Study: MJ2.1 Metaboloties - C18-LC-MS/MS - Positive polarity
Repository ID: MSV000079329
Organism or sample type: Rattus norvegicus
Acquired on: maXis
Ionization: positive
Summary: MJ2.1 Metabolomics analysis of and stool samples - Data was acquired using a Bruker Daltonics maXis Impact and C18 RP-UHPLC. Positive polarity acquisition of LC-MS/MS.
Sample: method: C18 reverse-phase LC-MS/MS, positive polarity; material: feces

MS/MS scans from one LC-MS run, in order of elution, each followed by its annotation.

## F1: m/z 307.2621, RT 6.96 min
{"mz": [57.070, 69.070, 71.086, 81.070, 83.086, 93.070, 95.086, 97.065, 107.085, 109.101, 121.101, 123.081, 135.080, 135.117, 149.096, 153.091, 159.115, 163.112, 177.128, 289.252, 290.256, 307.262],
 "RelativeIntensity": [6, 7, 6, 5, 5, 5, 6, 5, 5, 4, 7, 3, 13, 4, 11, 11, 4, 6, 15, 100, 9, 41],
 "assignment": ["C4H9+", "C5H9+", "C5H11+", "C6H9+", "C6H11+", "C7H9+", "C7H11+", "C6H9O+", "C8H11+", "", "C9H13+", "", "C9H11O+", "", "C10H13O+", "C9H13O2+", "", "C11H15O+", "C12H17O+", "C20H33O+ loss of H2O", "", "C20H35O2+ precursor"]}
Annotation: C20H35O2+; most likely C20H34O2 as [M+H]+. No structure assigned. (p = 0.84)

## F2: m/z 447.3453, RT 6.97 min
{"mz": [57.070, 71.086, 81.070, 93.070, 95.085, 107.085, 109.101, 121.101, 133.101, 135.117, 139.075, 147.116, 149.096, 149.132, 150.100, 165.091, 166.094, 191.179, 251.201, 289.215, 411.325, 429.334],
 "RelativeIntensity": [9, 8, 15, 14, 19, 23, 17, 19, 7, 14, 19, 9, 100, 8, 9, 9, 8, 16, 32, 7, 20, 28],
 "assignment": ["C4H9+", "C5H11+", "C6H9+", "C7H9+", "C7H11+", "C8H11+", "C8H13+", "C9H13+", "C10H13+", "C10H15+", "C8H11O2+", "C11H15+", "C10H13O+", "C11H17+", "", "C10H13O2+", "", "C14H23+", "C16H27O2+", "C19H29O2+", "C28H43O2+ loss of 2 H2O", ""]}
Annotation: Best ion formula, uncertain: C28H47O4+. (p = 0.80)

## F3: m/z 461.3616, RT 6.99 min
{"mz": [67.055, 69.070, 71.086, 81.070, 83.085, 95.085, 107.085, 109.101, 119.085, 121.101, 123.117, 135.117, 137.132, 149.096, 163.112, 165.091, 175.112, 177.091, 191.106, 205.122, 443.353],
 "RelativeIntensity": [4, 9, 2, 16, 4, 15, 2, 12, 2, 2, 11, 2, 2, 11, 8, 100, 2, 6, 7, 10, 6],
 "assignment": ["C5H7+", "C5H9+", "", "C6H9+", "C6H11+", "C7H11+", "", "C8H13+", "", "", "C9H15+", "", "", "C10H13O+", "C11H15O+", "C10H13O2+", "", "C11H13O2+", "C12H15O2+", "C13H17O2+", "C29H47O3+ loss of H2O"]}
Annotation: Composition C29H49O4+; not identified further. Likely class: Prenol lipids. (p = 1.00)

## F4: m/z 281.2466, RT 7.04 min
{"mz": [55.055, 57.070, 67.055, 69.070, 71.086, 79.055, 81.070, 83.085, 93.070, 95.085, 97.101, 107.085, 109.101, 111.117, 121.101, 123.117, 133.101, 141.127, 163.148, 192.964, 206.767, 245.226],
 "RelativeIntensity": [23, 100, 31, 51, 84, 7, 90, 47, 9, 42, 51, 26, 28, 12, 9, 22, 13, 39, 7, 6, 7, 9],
 "assignment": ["C4H7+", "C4H9+", "C5H7+", "C5H9+", "C5H11+", "C6H7+", "C6H9+", "C6H11+", "C7H9+", "C7H11+", "C7H13+", "C8H11+", "C8H13+", "C8H15+", "C9H13+", "C9H15+", "C10H13+", "C9H17O+", "C12H19+", "", "", "C18H29+ loss of 2 H2O"]}
Annotation: Composition C18H33O2+; not identified further. (p = 1.00)

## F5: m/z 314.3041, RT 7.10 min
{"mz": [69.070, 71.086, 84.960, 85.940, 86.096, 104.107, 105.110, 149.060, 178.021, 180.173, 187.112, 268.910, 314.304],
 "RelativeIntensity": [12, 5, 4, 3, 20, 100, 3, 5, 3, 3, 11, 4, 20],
 "assignment": ["C5H9+", "C5H11+", "", "", "C5H12N+", "C5H14NO+", "", "", "", "", "", "", "C19H40NO2+ precursor"]}
Annotation: C19H40NO2+; most likely C19H39NO2 as [M+H]+. No structure assigned. (p = 0.97).
Structure candidates for C19H39NO2 [M+H]+, most likely first: N-[(2R)-1-hydroxy-3-methylbutan-2-yl]tetradecanamide, CCCCCCCCCCCCCC(=O)NC(CO)C(C)C 0.16; none of these 0.84

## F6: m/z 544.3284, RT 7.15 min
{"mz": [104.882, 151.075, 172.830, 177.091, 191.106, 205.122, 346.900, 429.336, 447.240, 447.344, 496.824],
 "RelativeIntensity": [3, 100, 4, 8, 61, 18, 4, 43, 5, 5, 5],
 "assignment": ["", "C9H11O2+", "", "C11H13O2+", "C12H15O2+", "C13H17O2+", "", "", "C22H39O7S+ loss of C6H11N", "", ""]}
Annotation: C28H50NO7S+; most likely C28H46O7S as [M+NH4]+. No structure assigned. Likely class: Prenol lipids. (p = 0.97).
Structure candidates for C28H46O7S [M+NH4]+, most likely first: Cc1c(OS(=O)(=O)O)cc2c(c1C)OC(C)(CCCC(C)CCCC(C)CCCC(C)C(=O)O)CC2 (in silico) 0.20; Cc1c(OS(=O)(=O)O)cc2c(c1C)OC(C)(CCCCC(C)CCC(C)CCCC(C)C(=O)O)CC2 0.03; none of these 0.77

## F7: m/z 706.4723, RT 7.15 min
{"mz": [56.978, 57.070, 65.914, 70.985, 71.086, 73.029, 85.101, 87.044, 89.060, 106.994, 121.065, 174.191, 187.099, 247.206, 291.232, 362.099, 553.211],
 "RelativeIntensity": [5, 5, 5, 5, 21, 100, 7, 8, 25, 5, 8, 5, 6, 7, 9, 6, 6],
 "assignment": ["", "C4H9+", "", "", "C5H11+", "C3H5O2+", "C6H13+", "C4H7O2+", "C4H9O2+", "", "C8H9O+", "", "", "C17H27O+", "C19H31O2+", "", ""]}
Annotation: C36H68NO12+; most likely C36H64O12 as [M+NH4]+. No structure assigned. (p = 0.90).
Structure candidates for C36H64O12 [M+NH4]+, most likely first: CCCCCCCCCc1ccc(OCCOCCOCCOCCOCCOCCOCCOCCOCCOCCOC=O)cc1 (in silico) 0.15; CCCCCCCCCc1ccc(OCCOCCOCCOCCOCCOCCOCCOCCOCCOCC(=O)OC)cc1 0.08; CCCCCCCCCc1ccc(OCCOCCOCCOCCOCCOCCOCCOCCOCCOCCC(=O)O)cc1 0.07; none of these 0.70

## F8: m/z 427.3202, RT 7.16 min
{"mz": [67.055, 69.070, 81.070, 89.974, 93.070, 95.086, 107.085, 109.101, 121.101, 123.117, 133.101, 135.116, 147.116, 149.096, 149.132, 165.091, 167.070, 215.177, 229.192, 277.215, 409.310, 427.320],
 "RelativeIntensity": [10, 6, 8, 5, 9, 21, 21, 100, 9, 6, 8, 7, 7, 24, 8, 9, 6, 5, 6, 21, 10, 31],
 "assignment": ["C5H7+", "C5H9+", "C6H9+", "", "C7H9+", "C7H11+", "C8H11+", "C8H13+", "C9H13+", "C9H15+", "C10H13+", "C10H15+", "C11H15+", "C10H13O+", "C11H17+", "C10H13O2+", "C9H11O3+", "", "", "C18H29O2+", "C28H41O2+ loss of H2O", "C28H43O3+ precursor"]}
Annotation: Composition C28H43O3+; not identified further. (p = 0.98)

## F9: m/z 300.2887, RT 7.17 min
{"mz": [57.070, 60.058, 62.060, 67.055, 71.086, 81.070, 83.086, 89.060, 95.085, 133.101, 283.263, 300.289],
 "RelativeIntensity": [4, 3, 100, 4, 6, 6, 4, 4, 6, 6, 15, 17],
 "assignment": ["C4H9+", "", "C2H8NO+", "C5H7+", "C5H11+", "C6H9+", "C6H11+", "", "C7H11+", "", "C18H35O2+ loss of NH3", "C18H38NO2+ precursor"]}
Annotation: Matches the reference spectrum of Palmitoylethanolamide. Formula C18H37NO2, ion [M+H]+, structure CCCCCCCCCCCCCCCC(=O)NCCO. Branching and double-bond position are not determined by this spectrum.

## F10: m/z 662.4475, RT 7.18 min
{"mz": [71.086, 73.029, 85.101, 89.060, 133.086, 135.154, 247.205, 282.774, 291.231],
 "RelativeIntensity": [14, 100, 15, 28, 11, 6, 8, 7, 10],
 "assignment": ["C5H11+", "C3H5O2+", "C6H13+", "C4H9O2+", "C6H13O3+", "", "C17H27O+", "", "C19H31O2+"]}
Annotation: C34H64NO11+; most likely C34H60O11 as [M+NH4]+. No structure assigned. (p = 0.90).
Structure candidates for C34H60O11 [M+NH4]+, most likely first: CCCCCCCCCc1ccc(OCCOCCOCCOCCOCCOCCOCCOCCOCCOC=O)cc1 (in silico) 0.14; CCCCCCCCCc1ccc(OCCOCCOCCOCCOCCOCCOCCOCCOCCC(=O)O)cc1 0.13; CCCCCCCCCc1ccc(OCCOCCOCCOCCOCCOCCOCCOCCOCC(=O)OC)cc1 0.05; none of these 0.68

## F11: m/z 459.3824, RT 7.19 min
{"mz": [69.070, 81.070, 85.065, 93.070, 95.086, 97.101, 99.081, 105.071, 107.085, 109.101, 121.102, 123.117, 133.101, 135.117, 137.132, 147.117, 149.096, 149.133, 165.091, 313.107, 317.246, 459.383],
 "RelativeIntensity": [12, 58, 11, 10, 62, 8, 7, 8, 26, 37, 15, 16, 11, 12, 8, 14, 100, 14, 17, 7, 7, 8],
 "assignment": ["C5H9+", "C6H9+", "C5H9O+", "C7H9+", "C7H11+", "", "C6H11O+", "C8H9+", "C8H11+", "C8H13+", "C9H13+", "C9H15+", "C10H13+", "C10H15+", "C10H17+", "C11H15+", "C10H13O+", "C11H17+", "C10H13O2+", "", "", "C30H51O3+ precursor"]}
Annotation: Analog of 11-oxo-alpha-amyrin (CC1CCC2(C)CCC3(C)C(=CC(=O)C4C5(C)CCC(O)C(C)(C)C5CCC43C)C2C1C); mass difference +18.0106, +H2O. (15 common, 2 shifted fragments) Ion formula C30H51O3+. Treat the relationship as a lead only.

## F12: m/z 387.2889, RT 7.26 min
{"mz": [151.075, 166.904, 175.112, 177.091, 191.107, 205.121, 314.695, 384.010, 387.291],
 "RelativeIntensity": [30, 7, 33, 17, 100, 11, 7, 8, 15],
 "assignment": ["C9H11O2+", "", "C12H15O+", "C11H13O2+", "C12H15O2+", "C13H17O2+", "", "", "C25H39O3+ precursor"]}
Annotation: Best ion formula, uncertain: C25H39O3+. (p = 0.89)

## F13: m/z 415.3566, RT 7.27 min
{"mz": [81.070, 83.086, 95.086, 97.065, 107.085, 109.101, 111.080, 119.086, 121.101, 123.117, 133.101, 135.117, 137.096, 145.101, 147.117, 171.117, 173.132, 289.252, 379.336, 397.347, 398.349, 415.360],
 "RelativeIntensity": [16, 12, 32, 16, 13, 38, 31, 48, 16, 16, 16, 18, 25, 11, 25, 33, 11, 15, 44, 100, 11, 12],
 "assignment": ["C6H9+", "C6H11+", "C7H11+", "C6H9O+", "C8H11+", "C8H13+", "C7H11O+", "C9H11+", "C9H13+", "C9H15+", "C10H13+", "C10H15+", "C9H13O+", "C11H13+", "C11H15+", "C13H15+", "C13H17+", "C20H33O+", "C28H43+ loss of 2 H2O", "C28H45O+ loss of H2O", "", "C28H47O2+ precursor"]}
Annotation: C28H47O2+; most likely C28H46O2 as [M+H]+. No structure assigned. (p = 0.88)

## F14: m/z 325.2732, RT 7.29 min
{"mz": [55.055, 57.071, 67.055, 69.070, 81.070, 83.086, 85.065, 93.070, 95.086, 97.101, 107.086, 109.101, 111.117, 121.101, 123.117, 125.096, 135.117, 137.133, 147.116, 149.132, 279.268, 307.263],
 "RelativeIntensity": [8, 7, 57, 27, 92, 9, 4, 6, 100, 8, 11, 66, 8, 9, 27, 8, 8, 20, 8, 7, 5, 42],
 "assignment": ["C4H7+", "C4H9+", "C5H7+", "C5H9+", "C6H9+", "C6H11+", "C5H9O+", "C7H9+", "C7H11+", "C7H13+", "C8H11+", "C8H13+", "C8H15+", "C9H13+", "C9H15+", "C8H13O+", "C10H15+", "C10H17+", "C11H15+", "C11H17+", "C19H35O+ loss of CH2O2", "C20H35O2+ loss of H2O"]}
Annotation: Composition C20H37O3+; not identified further. (p = 1.00)

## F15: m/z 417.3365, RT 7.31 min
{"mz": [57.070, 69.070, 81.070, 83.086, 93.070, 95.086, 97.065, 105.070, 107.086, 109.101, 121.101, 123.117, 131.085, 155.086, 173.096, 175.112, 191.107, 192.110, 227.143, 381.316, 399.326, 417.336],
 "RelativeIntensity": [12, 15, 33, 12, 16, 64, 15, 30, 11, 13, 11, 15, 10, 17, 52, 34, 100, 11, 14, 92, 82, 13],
 "assignment": ["C4H9+", "C5H9+", "C6H9+", "C6H11+", "C7H9+", "C7H11+", "C6H9O+", "C8H9+", "C8H11+", "C8H13+", "C9H13+", "C9H15+", "C10H11+", "", "C12H13O+", "C12H15O+", "C12H15O2+", "", "C16H19O+", "C27H41O+ loss of 2 H2O", "C27H43O2+ loss of H2O", "C27H45O3+ precursor"]}
Annotation: Level 3: related to the [M+H-H2O]+ ion of cholestan-6-oxo-3,5-diol (LMST01010126), CC(C)CCCC(C)C1CCC2C3CC(=O)C4(O)CC(O)CCC4(C)C3CCC12C, with +O (+15.9949 Da). 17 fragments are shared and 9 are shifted. That gives C27H45O3+. The formula is firmer than the structure.

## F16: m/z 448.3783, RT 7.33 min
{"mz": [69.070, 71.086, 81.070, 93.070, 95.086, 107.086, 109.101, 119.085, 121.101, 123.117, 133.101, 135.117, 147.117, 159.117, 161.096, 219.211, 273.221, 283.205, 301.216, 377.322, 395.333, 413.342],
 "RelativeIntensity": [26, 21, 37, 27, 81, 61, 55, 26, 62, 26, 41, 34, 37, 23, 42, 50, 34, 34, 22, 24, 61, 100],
 "assignment": ["C5H9+", "C5H11+", "C6H9+", "C7H9+", "C7H11+", "C8H11+", "C8H13+", "C9H11+", "C9H13+", "C9H15+", "C10H13+", "C10H15+", "C11H15+", "C12H15+", "C11H13O+", "C16H27+", "C19H29O+", "", "", "C28H41+ loss of H9NO3", "", "C28H45O2+ loss of H2O + NH3"]}
Annotation: C28H50NO3+; most likely C28H46O3 as [M+NH4]+. No structure assigned. (p = 0.98).
Structure candidates for C28H46O3 [M+NH4]+, most likely first: CC(C)CCCC(C)C1CC=C2C(=O)CCC3C(C)C(O)CCC3(C)C(=O)CCC21C 0.07; 4alpha-carboxy-5alpha-cholest-8-ene-3beta-ol, CC(C)CCCC(C)C1CCC2C3=C(CCC21C)C1(C)CCC(O)C(C(=O)O)C1CC3 0.04; C=C1C(=CC=C2CCCC3(C)C2CCC3C(C)CCCC(C)(C)O)CC(O)CC1CO 0.04; none of these 0.85

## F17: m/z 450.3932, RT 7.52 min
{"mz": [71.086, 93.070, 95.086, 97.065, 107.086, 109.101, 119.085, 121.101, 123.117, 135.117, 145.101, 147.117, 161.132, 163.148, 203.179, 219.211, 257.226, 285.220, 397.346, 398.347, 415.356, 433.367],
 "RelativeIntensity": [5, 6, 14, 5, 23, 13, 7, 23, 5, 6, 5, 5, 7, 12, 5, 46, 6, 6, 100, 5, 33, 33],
 "assignment": ["C5H11+", "C7H9+", "C7H11+", "C6H9O+", "C8H11+", "C8H13+", "C9H11+", "C9H13+", "C9H15+", "C10H15+", "C11H13+", "C11H15+", "C12H17+", "C12H19+", "C15H23+", "C16H27+", "", "", "C28H45O+ loss of 2 H2O + NH3", "", "C28H47O2+ loss of H2O + NH3", "C28H49O3+ loss of NH3"]}
Annotation: Composition C28H52NO3+; not identified further. (p = 0.98)

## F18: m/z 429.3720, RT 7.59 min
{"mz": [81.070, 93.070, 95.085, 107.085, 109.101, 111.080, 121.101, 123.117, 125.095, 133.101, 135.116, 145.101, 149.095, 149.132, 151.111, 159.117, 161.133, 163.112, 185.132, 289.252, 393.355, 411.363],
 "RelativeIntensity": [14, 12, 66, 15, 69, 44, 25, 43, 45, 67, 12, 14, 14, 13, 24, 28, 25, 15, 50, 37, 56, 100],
 "assignment": ["C6H9+", "C7H9+", "C7H11+", "C8H11+", "C8H13+", "C7H11O+", "C9H13+", "C9H15+", "C8H13O+", "C10H13+", "C10H15+", "C11H13+", "C10H13O+", "C11H17+", "C10H15O+", "C12H15+", "C12H17+", "C11H15O+", "C14H17+", "C20H33O+", "", "C29H47O+ loss of H2O"]}
Annotation: Composition C29H49O2+; not identified further. (p = 1.00)

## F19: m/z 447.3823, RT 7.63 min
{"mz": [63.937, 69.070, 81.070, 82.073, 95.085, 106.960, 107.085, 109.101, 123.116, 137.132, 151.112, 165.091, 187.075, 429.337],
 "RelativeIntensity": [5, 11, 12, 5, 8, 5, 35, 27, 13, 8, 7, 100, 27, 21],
 "assignment": ["", "C5H9+", "C6H9+", "", "C7H11+", "", "C8H11+", "C8H13+", "C9H15+", "C10H17+", "C10H15O+", "C10H13O2+", "", ""]}
Annotation: Composition C29H51O3+; not identified further. (p = 0.93)

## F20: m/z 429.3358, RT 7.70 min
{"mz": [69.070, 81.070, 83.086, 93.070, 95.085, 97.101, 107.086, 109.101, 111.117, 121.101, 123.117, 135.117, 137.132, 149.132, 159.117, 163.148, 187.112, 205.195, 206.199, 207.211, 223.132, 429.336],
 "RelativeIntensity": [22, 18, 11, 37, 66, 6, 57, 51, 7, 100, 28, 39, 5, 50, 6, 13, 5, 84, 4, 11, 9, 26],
 "assignment": ["C5H9+", "C6H9+", "C6H11+", "C7H9+", "C7H11+", "C7H13+", "C8H11+", "C8H13+", "C8H15+", "C9H13+", "C9H15+", "C10H15+", "C10H17+", "C11H17+", "C12H15+", "C12H19+", "C13H15O+", "C15H25+", "", "C15H27+", "C13H19O3+", "C28H45O3+ precursor"]}
Annotation: Composition C28H45O3+; not identified further. (p = 1.00)

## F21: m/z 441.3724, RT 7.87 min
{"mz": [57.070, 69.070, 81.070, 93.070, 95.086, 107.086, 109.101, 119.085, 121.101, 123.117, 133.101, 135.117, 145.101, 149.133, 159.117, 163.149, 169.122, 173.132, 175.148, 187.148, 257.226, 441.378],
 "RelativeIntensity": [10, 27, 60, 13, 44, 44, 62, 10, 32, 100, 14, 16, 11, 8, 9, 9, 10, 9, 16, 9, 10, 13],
 "assignment": ["C4H9+", "C5H9+", "C6H9+", "C7H9+", "C7H11+", "C8H11+", "C8H13+", "C9H11+", "C9H13+", "C9H15+", "C10H13+", "C10H15+", "C11H13+", "C11H17+", "C12H15+", "C12H19+", "C10H17O2+", "C13H17+", "C13H19+", "C14H19+", "C19H29+", "C30H49O2+ precursor"]}
Annotation: Composition C30H49O2+; not identified further. (p = 1.00)

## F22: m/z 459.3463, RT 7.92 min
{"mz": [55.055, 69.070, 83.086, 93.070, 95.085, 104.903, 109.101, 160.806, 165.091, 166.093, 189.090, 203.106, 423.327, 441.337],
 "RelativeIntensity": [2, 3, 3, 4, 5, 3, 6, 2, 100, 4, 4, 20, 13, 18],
 "assignment": ["", "", "", "C7H9+", "C7H11+", "", "C8H13+", "", "C10H13O2+", "", "C12H13O2+", "C13H15O2+", "C29H43O2+ loss of 2 H2O", "C29H45O3+ loss of H2O"]}
Annotation: Composition C29H47O4+; not identified further. (p = 0.98)

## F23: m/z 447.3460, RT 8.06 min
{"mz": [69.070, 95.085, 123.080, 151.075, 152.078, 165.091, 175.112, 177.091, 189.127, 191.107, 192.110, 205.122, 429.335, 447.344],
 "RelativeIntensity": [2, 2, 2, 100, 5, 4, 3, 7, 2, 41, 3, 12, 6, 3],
 "assignment": ["", "", "", "C9H11O2+", "", "C10H13O2+", "", "C11H13O2+", "", "C12H15O2+", "", "C13H17O2+", "C28H45O3+ loss of H2O", "C28H47O4+ precursor"]}
Annotation: Composition C28H47O4+; not identified further. (p = 1.00)

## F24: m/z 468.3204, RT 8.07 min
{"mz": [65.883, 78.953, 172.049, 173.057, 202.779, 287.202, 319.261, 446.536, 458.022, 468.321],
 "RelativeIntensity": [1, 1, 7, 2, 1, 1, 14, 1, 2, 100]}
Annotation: Unknown.

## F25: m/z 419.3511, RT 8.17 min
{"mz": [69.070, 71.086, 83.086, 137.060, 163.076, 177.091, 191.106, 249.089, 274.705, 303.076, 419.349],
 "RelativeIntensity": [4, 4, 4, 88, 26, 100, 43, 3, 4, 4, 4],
 "assignment": ["", "", "", "C8H9O2+", "C10H11O2+", "C11H13O2+", "C12H15O2+", "", "", "", "C27H47O3+ precursor"]}
Annotation: Composition C27H47O3+; not identified further. (p = 1.00)
